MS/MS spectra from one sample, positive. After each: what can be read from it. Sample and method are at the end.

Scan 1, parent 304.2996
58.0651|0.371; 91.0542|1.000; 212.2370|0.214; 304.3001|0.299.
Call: Main product ions: 212.2370 C14H30N+, 91.0542 C7H7+, 58.0651 C3H8N+. [M]+ of C21H38N: Benzododecinium, CCCCCCCCCCCC[N+](C)(C)Cc1ccccc1, or an isomer much like it. Likely class: Benzene and substituted derivatives. Observed at 480 s. CE 50.
Candidates for C21H38N [M]+, with the chance of each: Benzododecinium, CCCCCCCCCCCC[N+](C)(C)Cc1ccccc1 0.97; none of these 0.03

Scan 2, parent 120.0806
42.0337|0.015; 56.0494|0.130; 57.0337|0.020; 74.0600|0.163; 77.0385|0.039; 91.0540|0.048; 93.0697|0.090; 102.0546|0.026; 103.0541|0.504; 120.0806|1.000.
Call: Composition C8H10N+; not identified further. Possibly formed in the source. Observed at 480 s. CE 50.

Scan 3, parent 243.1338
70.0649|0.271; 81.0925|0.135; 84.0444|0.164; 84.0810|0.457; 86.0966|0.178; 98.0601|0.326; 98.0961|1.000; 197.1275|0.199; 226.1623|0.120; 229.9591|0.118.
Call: Main product ions: 98.0961 C6H12N+, 98.0601 C5H8NO+, 84.0810 C5H10N+, 70.0649 C4H8N+. Composition C11H19N2O4+; not identified further. Observed at 480 s. CE 50.

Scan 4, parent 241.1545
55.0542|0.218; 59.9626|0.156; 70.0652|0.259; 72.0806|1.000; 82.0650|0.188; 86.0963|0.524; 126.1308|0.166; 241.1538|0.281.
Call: Fragments: 86.0963 C5H12N+, 72.0806 C4H10N+, 70.0652 C4H8N+. Composition C12H21N2O3+; not identified further. Likely class: Carboxylic acids and derivatives. Observed at 481 s. CE 50.

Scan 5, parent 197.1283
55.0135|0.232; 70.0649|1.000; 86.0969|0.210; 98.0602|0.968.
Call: Fragments: 98.0602 C5H8NO+, 70.0649 C4H8N+. Composition C10H17N2O2+; not identified further. Possibly formed in the source. Observed at 481 s. CE 50.

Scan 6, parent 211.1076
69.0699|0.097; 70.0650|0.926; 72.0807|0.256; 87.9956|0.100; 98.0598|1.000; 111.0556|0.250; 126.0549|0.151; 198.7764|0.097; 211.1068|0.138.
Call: Main product ions: 98.0598 C5H8NO+, 72.0807 C4H10N+, 70.0650 C4H8N+. Composition C10H15N2O3+; not identified further. Observed at 481 s. CE 50.

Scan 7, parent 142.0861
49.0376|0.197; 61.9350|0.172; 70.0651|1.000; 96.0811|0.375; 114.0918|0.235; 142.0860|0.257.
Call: Fragments: 96.0811 C6H10N+, 70.0651 C4H8N+. Composition C7H12NO2+; not identified further. Observed at 481 s. CE 50.
Candidates for C7H11NO2 [M+H]+, with the chance of each: CC1OC(=O)C2CCCN12 0.14; none of these 0.86

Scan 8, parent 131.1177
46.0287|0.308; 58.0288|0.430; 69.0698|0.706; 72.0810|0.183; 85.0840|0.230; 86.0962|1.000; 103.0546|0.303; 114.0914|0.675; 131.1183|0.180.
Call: Peaks explained: 114.0914 C6H12NO+, 86.0962 C5H12N+, 69.0698 C5H9+, 58.0288 C2H4NO+. C6H15N2O+; most likely C6H14N2O as [M+H]+. No structure assigned. Likely class: Carboxylic acids and derivatives. Observed at 481 s. CE 50.
Candidates for C6H14N2O [M+H]+, with the chance of each: N-(5-aminopentyl)formamide, NCCCCCNC=O 0.45; none of these 0.55

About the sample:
Organism: Escherichia coli
Instrument: Thermo Orbitrap Exploris 240
Material: culture supernatant
Time: 4 h
Dose: 4x MIC
Strain: clinical isolate
Study: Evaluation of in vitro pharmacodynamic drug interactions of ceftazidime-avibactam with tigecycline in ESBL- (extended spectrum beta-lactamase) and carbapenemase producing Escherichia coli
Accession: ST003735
